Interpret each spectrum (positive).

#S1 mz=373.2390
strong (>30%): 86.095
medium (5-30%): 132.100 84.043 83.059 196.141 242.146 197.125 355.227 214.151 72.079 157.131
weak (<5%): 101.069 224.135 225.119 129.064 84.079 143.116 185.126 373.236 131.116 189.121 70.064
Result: Unknown. It comes off at 4.1 min.

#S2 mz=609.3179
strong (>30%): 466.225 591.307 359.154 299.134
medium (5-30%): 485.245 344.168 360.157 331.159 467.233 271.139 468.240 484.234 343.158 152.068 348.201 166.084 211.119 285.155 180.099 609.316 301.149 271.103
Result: No annotation. It comes off at 4.7 min.

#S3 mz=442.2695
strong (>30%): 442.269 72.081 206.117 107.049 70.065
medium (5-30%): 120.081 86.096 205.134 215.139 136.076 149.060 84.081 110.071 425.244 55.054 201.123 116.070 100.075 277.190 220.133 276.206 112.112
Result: Ion C25H36N3O4+, likely [M+H]+ of C25H35N3O4; structure open. Class: Phenols. Estimated probability 0.94. It comes off at 3.9 min.
Structure candidates for C25H35N3O4 [M+H]+, most likely first: NCCCCN(CCCNC(=O)CCc1ccc(O)cc1)C(=O)CCc1ccc(O)cc1 (in silico) 17%; O=C(CCc1ccc(O)cc1)NCCCCNCCCNC(=O)CCc1ccc(O)cc1 (in silico) 3%; none of these 80%

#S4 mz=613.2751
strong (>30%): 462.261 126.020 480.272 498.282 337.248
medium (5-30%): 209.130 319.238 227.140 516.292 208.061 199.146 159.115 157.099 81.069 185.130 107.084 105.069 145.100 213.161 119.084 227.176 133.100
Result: No confident match or formula. It comes off at 6.0 min.

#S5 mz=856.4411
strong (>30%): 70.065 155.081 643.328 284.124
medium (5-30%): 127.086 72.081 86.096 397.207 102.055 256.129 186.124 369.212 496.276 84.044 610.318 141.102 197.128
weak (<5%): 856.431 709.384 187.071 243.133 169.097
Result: Ion C37H62N9O14+, likely [M+H]+ of C37H61N9O14; structure open. Estimated probability 0.95. It comes off at 3.9 min.

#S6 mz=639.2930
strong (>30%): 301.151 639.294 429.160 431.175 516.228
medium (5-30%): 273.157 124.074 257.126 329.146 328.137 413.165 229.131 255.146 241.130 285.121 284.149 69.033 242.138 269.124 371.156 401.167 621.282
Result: Unknown. It comes off at 6.0 min.

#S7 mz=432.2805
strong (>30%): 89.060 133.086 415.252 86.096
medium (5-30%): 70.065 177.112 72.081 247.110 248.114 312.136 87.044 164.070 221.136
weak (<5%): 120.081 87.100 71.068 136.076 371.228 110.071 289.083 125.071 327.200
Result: Composition C18H42NO10+; not identified further. Class: Organooxygen compounds. Estimated probability 1.00. It comes off at 4.0 min.

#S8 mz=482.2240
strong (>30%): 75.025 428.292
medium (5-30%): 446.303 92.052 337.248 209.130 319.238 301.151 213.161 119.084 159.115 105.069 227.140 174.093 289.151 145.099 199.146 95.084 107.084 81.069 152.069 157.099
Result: Unassigned. It comes off at 6.2 min.

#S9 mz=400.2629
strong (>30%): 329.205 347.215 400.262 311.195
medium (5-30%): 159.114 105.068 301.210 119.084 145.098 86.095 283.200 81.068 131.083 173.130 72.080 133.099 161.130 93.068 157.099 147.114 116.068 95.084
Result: No confident match or formula. It comes off at 4.6 min.

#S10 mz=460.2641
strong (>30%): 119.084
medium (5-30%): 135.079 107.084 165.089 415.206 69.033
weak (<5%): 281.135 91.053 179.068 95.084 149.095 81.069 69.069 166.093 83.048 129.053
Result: No annotation. It comes off at 6.9 min.

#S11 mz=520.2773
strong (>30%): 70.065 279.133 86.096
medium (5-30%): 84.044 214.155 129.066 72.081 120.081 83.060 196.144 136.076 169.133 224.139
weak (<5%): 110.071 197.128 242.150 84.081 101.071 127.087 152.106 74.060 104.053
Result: Composition C25H38N5O7+; not identified further. Estimated probability 0.97. It comes off at 3.8 min.

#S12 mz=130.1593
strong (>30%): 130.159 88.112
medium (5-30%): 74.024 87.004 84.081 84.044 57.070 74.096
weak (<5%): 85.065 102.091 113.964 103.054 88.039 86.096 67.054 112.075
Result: Composition C8H20N+; not identified further. Class: Organonitrogen compounds. Estimated probability 1.00. It comes off at 3.9 min.

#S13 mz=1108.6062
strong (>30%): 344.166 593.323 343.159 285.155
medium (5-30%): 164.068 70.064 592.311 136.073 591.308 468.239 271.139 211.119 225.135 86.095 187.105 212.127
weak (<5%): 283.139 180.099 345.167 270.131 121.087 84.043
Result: Unknown. It comes off at 4.8 min.

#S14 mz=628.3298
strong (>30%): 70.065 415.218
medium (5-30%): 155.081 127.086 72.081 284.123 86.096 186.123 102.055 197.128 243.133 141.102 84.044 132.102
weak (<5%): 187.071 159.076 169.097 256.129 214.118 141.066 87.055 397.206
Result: Ion C27H46N7O10+, likely [M+H]+ of C27H45N7O10; structure open. Class: Carboxylic acids and derivatives. Estimated probability 0.93. It comes off at 3.8 min.

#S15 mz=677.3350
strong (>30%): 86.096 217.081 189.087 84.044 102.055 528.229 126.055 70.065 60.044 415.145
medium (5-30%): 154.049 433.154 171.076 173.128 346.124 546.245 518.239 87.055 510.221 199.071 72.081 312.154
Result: Ion C28H49N6O13+, likely [M+H]+ of C28H48N6O13; structure open. Estimated probability 0.98. It comes off at 4.0 min.

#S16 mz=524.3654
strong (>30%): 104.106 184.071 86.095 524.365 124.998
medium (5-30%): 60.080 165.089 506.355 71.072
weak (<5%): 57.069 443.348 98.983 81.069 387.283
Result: No annotation. It comes off at 8.1 min.

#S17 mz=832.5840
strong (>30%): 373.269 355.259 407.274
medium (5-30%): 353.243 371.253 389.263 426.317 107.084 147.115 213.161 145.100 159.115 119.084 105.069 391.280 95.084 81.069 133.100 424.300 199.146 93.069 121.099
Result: No confident match or formula. It comes off at 6.3 min.

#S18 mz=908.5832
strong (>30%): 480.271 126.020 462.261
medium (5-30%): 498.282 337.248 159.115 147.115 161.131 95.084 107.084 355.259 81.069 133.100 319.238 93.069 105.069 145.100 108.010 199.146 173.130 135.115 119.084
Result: No annotation. It comes off at 6.8 min.

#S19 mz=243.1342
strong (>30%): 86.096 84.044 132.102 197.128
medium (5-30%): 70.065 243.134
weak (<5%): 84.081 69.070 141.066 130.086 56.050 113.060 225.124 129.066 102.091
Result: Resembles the [M+H]+ spectrum of Pyroglutamylvaline (CC(C)C(NC(=O)C1CCC(=O)N1)C(=O)O, m/z 229.1183); the precursor differs by +CH2. Likely C11H18N2O4, observed as [M+H]+. Suggests one more CH2 (methylated form or homolog). Treat the relationship as a lead only. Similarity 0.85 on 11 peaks. It comes off at 3.8 min.

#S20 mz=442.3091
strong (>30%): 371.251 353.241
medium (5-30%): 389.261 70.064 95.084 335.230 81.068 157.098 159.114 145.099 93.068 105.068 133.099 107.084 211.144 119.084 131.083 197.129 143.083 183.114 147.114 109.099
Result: Not annotated. It comes off at 5.0 min.

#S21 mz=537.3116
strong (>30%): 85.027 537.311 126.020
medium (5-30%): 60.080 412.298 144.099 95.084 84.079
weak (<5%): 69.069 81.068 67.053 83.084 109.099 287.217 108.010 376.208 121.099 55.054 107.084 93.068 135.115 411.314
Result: No annotation. It comes off at 5.3 min.

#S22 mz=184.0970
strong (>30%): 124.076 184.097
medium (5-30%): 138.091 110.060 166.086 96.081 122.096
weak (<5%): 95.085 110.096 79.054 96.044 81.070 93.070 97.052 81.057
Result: Ion C9H14NO3+, likely [M+H]+ of C9H13NO3; structure open. Estimated probability 0.90. It comes off at 3.9 min.
Structure candidates for C9H13NO3 [M+H]+, most likely first: CC1(C)OC(=O)C2C(=O)NCCC21 7%; O=C(O)CC12CCCN1C(=O)CC2 (in silico) 4%; none of these 89%

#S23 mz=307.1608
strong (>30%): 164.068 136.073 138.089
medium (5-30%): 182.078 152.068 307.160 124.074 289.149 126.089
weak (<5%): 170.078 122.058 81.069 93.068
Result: Unknown. It comes off at 4.3 min.

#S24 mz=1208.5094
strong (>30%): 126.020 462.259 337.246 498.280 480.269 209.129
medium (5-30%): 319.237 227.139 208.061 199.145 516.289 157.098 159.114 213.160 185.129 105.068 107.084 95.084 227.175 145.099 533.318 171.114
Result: No confident match or formula. It comes off at 4.7 min.

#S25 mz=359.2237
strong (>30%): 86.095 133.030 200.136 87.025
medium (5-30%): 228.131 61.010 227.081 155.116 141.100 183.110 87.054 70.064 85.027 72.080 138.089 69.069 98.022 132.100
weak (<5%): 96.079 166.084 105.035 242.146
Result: Unknown. It comes off at 4.0 min.

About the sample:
Organism: Mus musculus
MS platform: Q Exactive
Project: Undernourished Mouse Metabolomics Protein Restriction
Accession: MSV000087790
